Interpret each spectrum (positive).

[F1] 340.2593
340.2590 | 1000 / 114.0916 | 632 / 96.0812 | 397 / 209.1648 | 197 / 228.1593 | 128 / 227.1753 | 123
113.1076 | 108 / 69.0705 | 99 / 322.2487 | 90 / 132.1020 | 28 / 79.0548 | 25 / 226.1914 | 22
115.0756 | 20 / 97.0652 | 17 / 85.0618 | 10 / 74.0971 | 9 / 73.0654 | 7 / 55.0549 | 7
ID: Composition C18H34N3O3+; not identified further. RT = 2.9 min.
Assigned peaks: m/z 69.0705 C5H9+; m/z 96.0812 C6H10N+; m/z 113.1076 C6H13N2+; m/z 114.0916 C6H12NO+; m/z 132.1020 C6H14NO2+; m/z 209.1648 C12H21N2O+; m/z 227.1753 C12H23N2O2+; m/z 228.1593 C12H22NO3+; m/z 322.2487 C18H32N3O2+; m/z 340.2590 precursor

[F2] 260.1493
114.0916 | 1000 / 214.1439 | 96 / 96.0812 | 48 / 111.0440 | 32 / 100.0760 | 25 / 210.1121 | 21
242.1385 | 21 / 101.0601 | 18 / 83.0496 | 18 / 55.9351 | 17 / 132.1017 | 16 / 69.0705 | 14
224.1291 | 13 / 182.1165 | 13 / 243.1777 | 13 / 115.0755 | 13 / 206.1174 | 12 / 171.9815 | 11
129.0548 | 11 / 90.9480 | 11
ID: Ion C12H22NO5+, likely [M+H]+ of C12H21NO5; structure open. RT = 3.1 min.
Chance of each structure for C12H21NO5 [M+H]+: 6-(5-carboxypentylamino)-6-oxohexanoic acid, O=C(O)CCCCCNC(=O)CCCCC(=O)O: 0.46; 6-(6-aminohexanoyloxy)-6-oxohexanoic acid, NCCCCCC(=O)OC(=O)CCCCC(=O)O: 0.07; not listed: 0.47
Assigned peaks: m/z 96.0812 C6H10N+; m/z 114.0916 C6H12NO+; m/z 214.1439 C11H20NO3+

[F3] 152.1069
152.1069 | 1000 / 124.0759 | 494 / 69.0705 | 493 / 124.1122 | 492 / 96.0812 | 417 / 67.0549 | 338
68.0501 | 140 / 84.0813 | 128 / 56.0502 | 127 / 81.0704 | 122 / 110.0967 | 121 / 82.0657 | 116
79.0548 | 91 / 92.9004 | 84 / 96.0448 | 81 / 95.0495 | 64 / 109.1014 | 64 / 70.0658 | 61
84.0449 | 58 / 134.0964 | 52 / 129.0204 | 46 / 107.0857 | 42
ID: Composition C9H14NO+; not identified further. RT = 2.9 min.
Assigned peaks: m/z 56.0502 C3H6N+; m/z 67.0549 C5H7+; m/z 68.0501 C4H6N+; m/z 69.0705 C5H9+; m/z 70.0658 C4H8N+; m/z 79.0548 C6H7+; m/z 81.0704 C6H9+; m/z 82.0657 C5H8N+; m/z 84.0449 C4H6NO+; m/z 84.0813 C5H10N+; m/z 95.0495 C6H7O+; m/z 96.0448 C5H6NO+; m/z 96.0812 C6H10N+; m/z 107.0857 C8H11+; m/z 109.1014 C8H13+; m/z 110.0967 C7H12N+; m/z 124.0759 C7H10NO+; m/z 124.1122 C8H14N+; m/z 134.0964 C9H12N+; m/z 152.1069 precursor

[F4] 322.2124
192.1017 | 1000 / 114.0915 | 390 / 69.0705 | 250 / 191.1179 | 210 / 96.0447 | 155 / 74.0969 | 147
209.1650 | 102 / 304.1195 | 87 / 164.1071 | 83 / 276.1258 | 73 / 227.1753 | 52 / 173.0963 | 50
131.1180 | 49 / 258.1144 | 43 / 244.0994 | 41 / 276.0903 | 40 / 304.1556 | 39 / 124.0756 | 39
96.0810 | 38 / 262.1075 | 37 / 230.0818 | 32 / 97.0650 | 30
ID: Composition C17H28N3O3+; not identified further. RT = 3.3 min.
Assigned peaks: m/z 69.0705 C5H9+; m/z 74.0969 C4H12N+; m/z 96.0447 C5H6NO+; m/z 114.0915 C6H12NO+; m/z 131.1180 C6H15N2O+; m/z 164.1071 C10H14NO+; m/z 173.0963 C12H13O+; m/z 191.1179 C11H15N2O+; m/z 192.1017 C11H14NO2+; m/z 209.1650 C12H21N2O+; m/z 227.1753 C12H23N2O2+

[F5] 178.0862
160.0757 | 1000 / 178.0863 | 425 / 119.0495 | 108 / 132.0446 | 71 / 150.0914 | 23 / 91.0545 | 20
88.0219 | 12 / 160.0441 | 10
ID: Composition C10H12NO2+; not identified further. RT = 2.9 min.
Chance of each structure for C10H11NO2 [M+H]+: 2-oxo-N-(p-tolyl)propanamide, CC(=O)C(=O)Nc1ccc(C)cc1: 0.06; 5-Hydroxytryptophol, OCCc1c[nH]c2ccc(O)cc12: 0.05; not listed: 0.89
Assigned peaks: m/z 119.0495 C8H7O+; m/z 132.0446 C8H6NO+; m/z 160.0757 C10H10NO+; m/z 178.0863 precursor

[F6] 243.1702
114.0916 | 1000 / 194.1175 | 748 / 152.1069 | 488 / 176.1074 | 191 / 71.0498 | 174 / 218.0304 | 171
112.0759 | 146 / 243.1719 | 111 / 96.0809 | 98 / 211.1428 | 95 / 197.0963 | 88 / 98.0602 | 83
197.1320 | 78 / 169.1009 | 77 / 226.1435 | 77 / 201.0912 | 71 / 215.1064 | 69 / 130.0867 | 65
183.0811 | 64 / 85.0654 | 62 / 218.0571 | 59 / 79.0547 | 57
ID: Composition C12H23N2O3+; not identified further. RT = 2.8 min.
Assigned peaks: m/z 71.0498 C4H7O+; m/z 79.0547 C6H7+; m/z 85.0654 C5H9O+; m/z 96.0809 C6H10N+; m/z 98.0602 C5H8NO+; m/z 112.0759 C6H10NO+; m/z 114.0916 C6H12NO+; m/z 130.0867 C6H12NO2+; m/z 152.1069 C9H14NO+; m/z 176.1074 C11H14NO+; m/z 194.1175 C11H16NO2+; m/z 226.1435 C12H20NO3+; m/z 243.1719 precursor

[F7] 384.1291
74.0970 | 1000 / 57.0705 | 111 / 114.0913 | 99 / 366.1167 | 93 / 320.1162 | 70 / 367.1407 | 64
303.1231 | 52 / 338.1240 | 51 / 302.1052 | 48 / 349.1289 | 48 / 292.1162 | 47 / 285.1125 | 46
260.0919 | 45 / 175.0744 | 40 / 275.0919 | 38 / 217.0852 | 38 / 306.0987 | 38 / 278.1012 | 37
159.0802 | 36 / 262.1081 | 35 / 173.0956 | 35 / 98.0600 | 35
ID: Best formula C17H21NO9 as [M+H]+; not identified further. RT = 2.9 min.
Assigned peaks: m/z 57.0705 C4H9+; m/z 74.0970 C4H12N+; m/z 114.0913 C6H12NO+; m/z 260.0919 C14H14NO4+; m/z 338.1240 C16H20NO7+

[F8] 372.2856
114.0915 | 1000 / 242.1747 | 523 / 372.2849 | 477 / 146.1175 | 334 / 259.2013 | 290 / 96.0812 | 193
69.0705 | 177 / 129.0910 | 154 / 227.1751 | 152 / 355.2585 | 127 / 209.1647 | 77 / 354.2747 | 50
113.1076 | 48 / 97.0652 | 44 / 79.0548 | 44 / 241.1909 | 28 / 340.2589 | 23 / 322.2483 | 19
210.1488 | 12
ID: Ion C19H38N3O4+, likely [M+H]+ of C19H37N3O4; structure open. Likely class: Fatty Acyls. RT = 3.0 min.
Chance of each structure for C19H37N3O4 [M+H]+: COC(=O)CCCCCNC(=O)CCCCCNC(=O)CCCCCN (in silico): 0.17; not listed: 0.83
Assigned peaks: m/z 69.0705 C5H9+; m/z 79.0548 C6H7+; m/z 96.0812 C6H10N+; m/z 97.0652 C6H9O+; m/z 113.1076 C6H13N2+; m/z 114.0915 C6H12NO+; m/z 129.0910 C7H13O2+; m/z 146.1175 C7H16NO2+; m/z 209.1647 C12H21N2O+; m/z 227.1751 C12H23N2O2+; m/z 372.2849 precursor

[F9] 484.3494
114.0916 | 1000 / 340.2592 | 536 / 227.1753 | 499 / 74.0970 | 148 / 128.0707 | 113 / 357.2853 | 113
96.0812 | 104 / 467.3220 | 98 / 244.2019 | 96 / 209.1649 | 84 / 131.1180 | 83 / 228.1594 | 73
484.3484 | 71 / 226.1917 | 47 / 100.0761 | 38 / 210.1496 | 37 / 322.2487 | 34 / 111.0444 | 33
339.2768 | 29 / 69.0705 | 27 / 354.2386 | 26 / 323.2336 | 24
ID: Ion C24H46N5O5+, likely [M+H]+ of C24H45N5O5; structure open. RT = 3.2 min.
Chance of each structure for C24H45N5O5 [M+H]+: NC(=O)CCCCCNC(=O)CCCCCNC(=O)CCCCCNC(=O)CCCCC(N)=O (in silico): 0.19; not listed: 0.81
Assigned peaks: m/z 74.0970 C4H12N+; m/z 96.0812 C6H10N+; m/z 114.0916 C6H12NO+; m/z 128.0707 C6H10NO2+; m/z 131.1180 C6H15N2O+; m/z 209.1649 C12H21N2O+; m/z 226.1917 C12H24N3O+; m/z 227.1753 C12H23N2O2+; m/z 228.1594 C12H22NO3+; m/z 244.2019 C12H26N3O2+; m/z 340.2592 C18H34N3O3+; m/z 484.3484 precursor

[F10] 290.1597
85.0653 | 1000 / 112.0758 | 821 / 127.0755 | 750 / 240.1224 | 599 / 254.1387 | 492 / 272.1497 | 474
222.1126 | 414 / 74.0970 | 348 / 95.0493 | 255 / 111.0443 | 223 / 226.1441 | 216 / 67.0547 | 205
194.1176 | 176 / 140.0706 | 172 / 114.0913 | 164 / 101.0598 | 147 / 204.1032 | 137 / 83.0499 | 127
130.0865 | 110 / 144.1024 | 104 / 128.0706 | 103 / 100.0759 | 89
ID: Composition C13H24NO6+; not identified further. RT = 2.8 min.
Assigned peaks: m/z 67.0547 C5H7+; m/z 74.0970 C4H12N+; m/z 83.0499 C5H7O+; m/z 85.0653 C5H9O+; m/z 95.0493 C6H7O+; m/z 100.0759 C5H10NO+; m/z 101.0598 C5H9O2+; m/z 111.0443 C6H7O2+; m/z 112.0758 C6H10NO+; m/z 114.0913 C6H12NO+; m/z 127.0755 C7H11O2+; m/z 128.0706 C6H10NO2+; m/z 130.0865 C6H12NO2+; m/z 140.0706 C7H10NO2+; m/z 144.1024 C7H14NO2+; m/z 194.1176 C11H16NO2+; m/z 204.1032 C12H14NO2+; m/z 222.1126 C12H16NO3+; m/z 226.1441 C12H20NO3+; m/z 254.1387 C13H20NO4+; m/z 272.1497 C13H22NO5+

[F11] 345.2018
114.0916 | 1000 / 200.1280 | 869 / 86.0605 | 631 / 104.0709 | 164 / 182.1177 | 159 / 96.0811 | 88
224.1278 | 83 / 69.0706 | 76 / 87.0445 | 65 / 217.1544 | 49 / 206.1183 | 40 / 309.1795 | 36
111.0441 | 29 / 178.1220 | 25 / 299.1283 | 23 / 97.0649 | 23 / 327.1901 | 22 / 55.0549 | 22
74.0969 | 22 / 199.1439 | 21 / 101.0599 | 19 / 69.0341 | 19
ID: Ion C16H29N2O6+, likely [M+H]+ of C16H28N2O6; structure open. Likely class: Carboxylic acids and derivatives. RT = 2.9 min.
Chance of each structure for C16H28N2O6 [M+H]+: O=C(O)CCCCC(=O)NCCCCCC(=O)NCCCC(=O)O (in silico): 0.17; not listed: 0.83
Assigned peaks: m/z 69.0706 C5H9+; m/z 86.0605 C4H8NO+; m/z 87.0445 C4H7O2+; m/z 96.0811 C6H10N+; m/z 104.0709 C4H10NO2+; m/z 114.0916 C6H12NO+; m/z 182.1177 C10H16NO2+; m/z 200.1280 C10H18NO3+; m/z 217.1544 C10H21N2O3+; m/z 224.1278 C12H18NO3+

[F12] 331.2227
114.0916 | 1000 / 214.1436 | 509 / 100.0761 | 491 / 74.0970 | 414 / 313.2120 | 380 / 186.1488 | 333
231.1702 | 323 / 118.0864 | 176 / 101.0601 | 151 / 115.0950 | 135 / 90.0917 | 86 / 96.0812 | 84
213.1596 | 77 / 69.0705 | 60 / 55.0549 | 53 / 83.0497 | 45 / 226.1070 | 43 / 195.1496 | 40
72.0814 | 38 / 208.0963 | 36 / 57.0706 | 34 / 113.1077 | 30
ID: Ion C16H31N2O5+, likely [M+H]+ of C16H30N2O5; structure open. RT = 2.8 min.
Assigned peaks: m/z 55.0549 C4H7+; m/z 69.0705 C5H9+; m/z 74.0970 C4H12N+; m/z 83.0497 C5H7O+; m/z 90.0917 C4H12NO+; m/z 96.0812 C6H10N+; m/z 100.0761 C5H10NO+; m/z 101.0601 C5H9O2+; m/z 114.0916 C6H12NO+; m/z 118.0864 C5H12NO2+; m/z 186.1488 C10H20NO2+; m/z 213.1596 C11H21N2O2+; m/z 214.1436 C11H20NO3+; m/z 231.1702 C11H23N2O3+; m/z 313.2120 C16H29N2O4+

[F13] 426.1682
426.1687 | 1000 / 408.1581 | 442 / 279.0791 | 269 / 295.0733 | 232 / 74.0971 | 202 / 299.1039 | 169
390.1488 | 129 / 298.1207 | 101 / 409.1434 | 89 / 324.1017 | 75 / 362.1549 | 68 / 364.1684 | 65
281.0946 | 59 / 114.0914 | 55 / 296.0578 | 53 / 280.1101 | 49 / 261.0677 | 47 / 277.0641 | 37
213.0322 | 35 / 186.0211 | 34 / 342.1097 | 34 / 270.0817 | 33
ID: Formula C20H20FN7O3 ([M+H]+), rings plus double bonds: 14. No structure assigned. RT = 3.1 min.
Assigned peaks: m/z 74.0971 C4H12N+; m/z 114.0914 C6H12NO+; m/z 261.0677 C13H10FN2O3+; m/z 279.0791 C14H8FN6+; m/z 280.1101 C13H15FN3O3+; m/z 281.0946 C14H10FN6+; m/z 296.0578 C14H7FN5O2+; m/z 299.1039 C17H11N6+; m/z 324.1017 C15H11FN7O+; m/z 342.1097 C18H12N7O+; m/z 364.1684 C19H19FN7+; m/z 390.1488 C20H17FN7O+; m/z 408.1581 C20H19FN7O2+; m/z 409.1434 C20H18FN6O3+; m/z 426.1687 precursor

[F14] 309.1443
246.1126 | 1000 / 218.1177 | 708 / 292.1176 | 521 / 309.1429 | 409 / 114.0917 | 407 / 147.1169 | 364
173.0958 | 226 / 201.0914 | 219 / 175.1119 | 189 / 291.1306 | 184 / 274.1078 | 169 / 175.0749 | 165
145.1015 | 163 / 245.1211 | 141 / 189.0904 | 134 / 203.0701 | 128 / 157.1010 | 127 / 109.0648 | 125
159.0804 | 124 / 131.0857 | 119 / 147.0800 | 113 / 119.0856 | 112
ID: Composition C15H21N2O5+; not identified further. RT = 3.1 min.
Assigned peaks: m/z 109.0648 C7H9O+; m/z 114.0917 C6H12NO+; m/z 119.0856 C9H11+; m/z 131.0857 C10H11+; m/z 145.1015 C11H13+; m/z 147.0800 C10H11O+; m/z 147.1169 C11H15+; m/z 157.1010 C12H13+; m/z 159.0804 C11H11O+; m/z 173.0958 C12H13O+; m/z 175.0749 C11H11O2+; m/z 175.1119 C12H15O+; m/z 201.0914 C13H13O2+; m/z 203.0701 C12H11O3+; m/z 218.1177 C13H16NO2+; m/z 246.1126 C14H16NO3+; m/z 274.1078 C15H16NO4+; m/z 309.1429 precursor

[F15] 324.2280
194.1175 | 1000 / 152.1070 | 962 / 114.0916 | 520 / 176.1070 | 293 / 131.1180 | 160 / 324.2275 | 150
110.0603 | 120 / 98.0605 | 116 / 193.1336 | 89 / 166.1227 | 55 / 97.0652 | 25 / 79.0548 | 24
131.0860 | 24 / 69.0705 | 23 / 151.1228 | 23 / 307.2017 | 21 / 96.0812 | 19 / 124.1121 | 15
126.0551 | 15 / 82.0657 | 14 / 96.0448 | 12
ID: Composition C17H30N3O3+; not identified further. RT = 2.8 min.
Assigned peaks: m/z 98.0605 C5H8NO+; m/z 110.0603 C6H8NO+; m/z 114.0916 C6H12NO+; m/z 131.1180 C6H15N2O+; m/z 152.1070 C9H14NO+; m/z 166.1227 C10H16NO+; m/z 176.1070 C11H14NO+; m/z 193.1336 C11H17N2O+; m/z 194.1175 C11H16NO2+; m/z 324.2275 precursor

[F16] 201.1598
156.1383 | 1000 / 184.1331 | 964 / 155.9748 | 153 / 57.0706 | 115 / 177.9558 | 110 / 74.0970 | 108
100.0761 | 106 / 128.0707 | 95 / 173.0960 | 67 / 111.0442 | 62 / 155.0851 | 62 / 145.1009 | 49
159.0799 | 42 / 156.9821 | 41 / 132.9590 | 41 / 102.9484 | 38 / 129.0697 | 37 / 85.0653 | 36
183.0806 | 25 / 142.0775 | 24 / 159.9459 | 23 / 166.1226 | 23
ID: Ion C10H21N2O2+, likely [M+H]+ of C10H20N2O2; structure open. RT = 2.9 min.
Chance of each structure for C10H20N2O2 [M+H]+: N'-butylhexanediamide, CCCCNC(=O)CCCCC(N)=O: 0.27; not listed: 0.73
Assigned peaks: m/z 57.0706 C4H9+; m/z 74.0970 C4H12N+; m/z 100.0761 C5H10NO+; m/z 128.0707 C6H10NO2+; m/z 156.1383 C9H18NO+; m/z 184.1331 C10H18NO2+

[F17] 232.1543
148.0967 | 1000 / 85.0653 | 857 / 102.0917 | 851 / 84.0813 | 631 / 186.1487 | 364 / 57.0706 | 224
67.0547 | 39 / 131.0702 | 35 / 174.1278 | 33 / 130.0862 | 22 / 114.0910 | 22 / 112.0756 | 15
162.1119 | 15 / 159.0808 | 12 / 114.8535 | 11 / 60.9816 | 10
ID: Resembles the [M+H]+ spectrum of Thr-C5:0 (CCCCC(=O)NC(C(=O)O)C(C)O, m/z 204.1230); the precursor differs by +C2H4. (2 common, 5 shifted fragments) So [M+H]+ of C11H21NO4. The link is tentative. RT = 3.2 min.
Assigned peaks: m/z 57.0706 C4H9+; m/z 84.0813 C5H10N+; m/z 85.0653 C5H9O+; m/z 102.0917 C5H12NO+; m/z 112.0756 C6H10NO+; m/z 130.0862 C6H12NO2+; m/z 148.0967 C6H14NO3+

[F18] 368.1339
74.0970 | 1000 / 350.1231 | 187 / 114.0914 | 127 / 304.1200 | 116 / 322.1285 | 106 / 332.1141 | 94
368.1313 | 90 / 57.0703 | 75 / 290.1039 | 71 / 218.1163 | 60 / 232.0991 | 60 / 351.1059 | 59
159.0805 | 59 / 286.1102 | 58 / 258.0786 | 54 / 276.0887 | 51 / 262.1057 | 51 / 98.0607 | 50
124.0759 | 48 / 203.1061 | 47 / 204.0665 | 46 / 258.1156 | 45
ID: Composition C17H22NO8+; not identified further. RT = 2.9 min.
Assigned peaks: m/z 57.0703 C4H9+; m/z 74.0970 C4H12N+; m/z 98.0607 C5H8NO+; m/z 114.0914 C6H12NO+; m/z 124.0759 C7H10NO+; m/z 159.0805 C11H11O+; m/z 204.0665 C11H10NO3+; m/z 290.1039 C15H16NO5+; m/z 322.1285 C16H20NO6+; m/z 332.1141 C17H18NO6+; m/z 368.1313 precursor

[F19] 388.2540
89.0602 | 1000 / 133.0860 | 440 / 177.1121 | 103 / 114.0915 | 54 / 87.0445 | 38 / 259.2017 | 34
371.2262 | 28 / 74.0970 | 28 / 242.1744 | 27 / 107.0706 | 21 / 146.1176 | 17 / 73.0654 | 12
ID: Best structure, with high confidence: Octaethylene glycol, OCCOCCOCCOCCOCCOCCOCCOCCO (C16H34O9, [M+NH4]+). Likely class: Organooxygen compounds. RT = 2.8 min.
Chance of each structure for C16H34O9 [M+NH4]+: Octaethylene glycol, OCCOCCOCCOCCOCCOCCOCCOCCO: 0.91; not listed: 0.09
Assigned peaks: m/z 89.0602 C4H9O2+; m/z 133.0860 C6H13O3+; m/z 177.1121 C8H17O4+

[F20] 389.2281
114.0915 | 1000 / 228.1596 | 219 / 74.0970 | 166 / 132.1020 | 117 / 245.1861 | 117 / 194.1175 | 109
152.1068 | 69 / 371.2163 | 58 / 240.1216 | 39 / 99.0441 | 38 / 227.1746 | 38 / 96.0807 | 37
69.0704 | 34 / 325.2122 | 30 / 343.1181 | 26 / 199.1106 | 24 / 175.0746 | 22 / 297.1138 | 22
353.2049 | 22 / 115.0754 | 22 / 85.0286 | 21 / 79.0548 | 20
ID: Ion C18H33N2O7+, likely [M+H]+ of C18H32N2O7; structure open. RT = 3.2 min.
Assigned peaks: m/z 74.0970 C4H12N+; m/z 114.0915 C6H12NO+; m/z 132.1020 C6H14NO2+; m/z 152.1068 C9H14NO+; m/z 194.1175 C11H16NO2+; m/z 228.1596 C12H22NO3+; m/z 245.1861 C12H25N2O3+

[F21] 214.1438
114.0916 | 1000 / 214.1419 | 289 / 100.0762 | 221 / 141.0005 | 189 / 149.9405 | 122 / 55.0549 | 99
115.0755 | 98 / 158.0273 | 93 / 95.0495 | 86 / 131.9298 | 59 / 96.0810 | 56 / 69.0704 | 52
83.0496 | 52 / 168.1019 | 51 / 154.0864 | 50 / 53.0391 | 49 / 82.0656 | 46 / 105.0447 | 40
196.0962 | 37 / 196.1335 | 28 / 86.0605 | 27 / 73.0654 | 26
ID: Composition C11H20NO3+; not identified further. RT = 2.9 min.
Assigned peaks: m/z 53.0391 C4H5+; m/z 55.0549 C4H7+; m/z 69.0704 C5H9+; m/z 82.0656 C5H8N+; m/z 83.0496 C5H7O+; m/z 95.0495 C6H7O+; m/z 96.0810 C6H10N+; m/z 100.0762 C5H10NO+; m/z 114.0916 C6H12NO+; m/z 115.0755 C6H11O2+; m/z 154.0864 C8H12NO2+; m/z 168.1019 C9H14NO2+; m/z 214.1419 precursor

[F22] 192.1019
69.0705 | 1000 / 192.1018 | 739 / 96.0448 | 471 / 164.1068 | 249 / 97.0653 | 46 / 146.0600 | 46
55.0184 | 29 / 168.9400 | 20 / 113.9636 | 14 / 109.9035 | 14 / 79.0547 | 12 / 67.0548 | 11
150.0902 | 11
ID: Composition C11H14NO2+; not identified further. RT = 3.3 min.
Assigned peaks: m/z 69.0705 C5H9+; m/z 96.0448 C5H6NO+; m/z 97.0653 C6H9O+; m/z 146.0600 C9H8NO+; m/z 164.1068 C10H14NO+; m/z 192.1018 precursor

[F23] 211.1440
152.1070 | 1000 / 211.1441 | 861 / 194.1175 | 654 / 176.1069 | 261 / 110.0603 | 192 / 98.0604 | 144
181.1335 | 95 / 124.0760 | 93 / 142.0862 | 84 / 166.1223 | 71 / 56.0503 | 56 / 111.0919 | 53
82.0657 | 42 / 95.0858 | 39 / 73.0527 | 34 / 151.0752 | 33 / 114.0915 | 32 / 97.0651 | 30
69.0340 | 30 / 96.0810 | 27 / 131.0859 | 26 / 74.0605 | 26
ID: Composition C11H19N2O2+; not identified further. RT = 2.8 min.
Assigned peaks: m/z 56.0503 C3H6N+; m/z 82.0657 C5H8N+; m/z 98.0604 C5H8NO+; m/z 110.0603 C6H8NO+; m/z 111.0919 C6H11N2+; m/z 124.0760 C7H10NO+; m/z 142.0862 C7H12NO2+; m/z 152.1070 C9H14NO+; m/z 166.1223 C10H16NO+; m/z 176.1069 C11H14NO+; m/z 181.1335 C10H17N2O+; m/z 194.1175 C11H16NO2+; m/z 211.1441 precursor

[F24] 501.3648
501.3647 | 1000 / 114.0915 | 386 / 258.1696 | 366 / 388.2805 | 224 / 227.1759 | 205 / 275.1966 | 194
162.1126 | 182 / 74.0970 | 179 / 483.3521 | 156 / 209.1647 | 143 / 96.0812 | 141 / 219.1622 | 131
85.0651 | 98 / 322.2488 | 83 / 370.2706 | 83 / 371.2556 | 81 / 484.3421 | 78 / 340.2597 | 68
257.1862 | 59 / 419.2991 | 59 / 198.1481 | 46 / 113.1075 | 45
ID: Ion C25H49N4O6+, likely [M+H]+ of C25H48N4O6; structure open. RT = 2.8 min.
Assigned peaks: m/z 74.0970 C4H12N+; m/z 85.0651 C5H9O+; m/z 96.0812 C6H10N+; m/z 113.1075 C6H13N2+; m/z 114.0915 C6H12NO+; m/z 162.1126 C7H16NO3+; m/z 209.1647 C12H21N2O+; m/z 219.1622 C14H21NO+•; m/z 227.1759 C12H23N2O2+; m/z 257.1862 C13H25N2O3+; m/z 275.1966 C13H27N2O4+; m/z 322.2488 C18H32N3O2+; m/z 340.2597 C18H34N3O3+; m/z 370.2706 C19H36N3O4+; m/z 371.2556 C19H35N2O5+; m/z 388.2805 C19H38N3O5+; m/z 501.3647 precursor

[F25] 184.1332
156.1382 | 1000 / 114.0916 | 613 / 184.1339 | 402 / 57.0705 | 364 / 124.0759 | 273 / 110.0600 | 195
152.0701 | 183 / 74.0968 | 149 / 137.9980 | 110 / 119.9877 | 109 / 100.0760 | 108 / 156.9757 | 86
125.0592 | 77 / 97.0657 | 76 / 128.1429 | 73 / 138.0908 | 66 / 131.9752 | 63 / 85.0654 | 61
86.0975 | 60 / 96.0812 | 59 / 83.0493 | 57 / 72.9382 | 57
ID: Composition C10H18NO2+; not identified further. RT = 2.9 min.
Assigned peaks: m/z 57.0705 C4H9+; m/z 74.0968 C4H12N+; m/z 83.0493 C5H7O+; m/z 85.0654 C5H9O+; m/z 86.0975 C5H12N+; m/z 96.0812 C6H10N+; m/z 97.0657 C6H9O+; m/z 100.0760 C5H10NO+; m/z 110.0600 C6H8NO+; m/z 114.0916 C6H12NO+; m/z 124.0759 C7H10NO+; m/z 125.0592 C7H9O2+; m/z 128.1429 C8H18N+; m/z 138.0908 C8H12NO+; m/z 156.1382 C9H18NO+; m/z 184.1339 precursor

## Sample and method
Source given for the study: environmental samples
Instrument: Q Exactive
Depth: 5m
Time: start (T0)
Material: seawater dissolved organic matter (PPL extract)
Method: LC-MS/MS positive mode, Q Exactive
Setting: shipboard incubation experiment
Dataset: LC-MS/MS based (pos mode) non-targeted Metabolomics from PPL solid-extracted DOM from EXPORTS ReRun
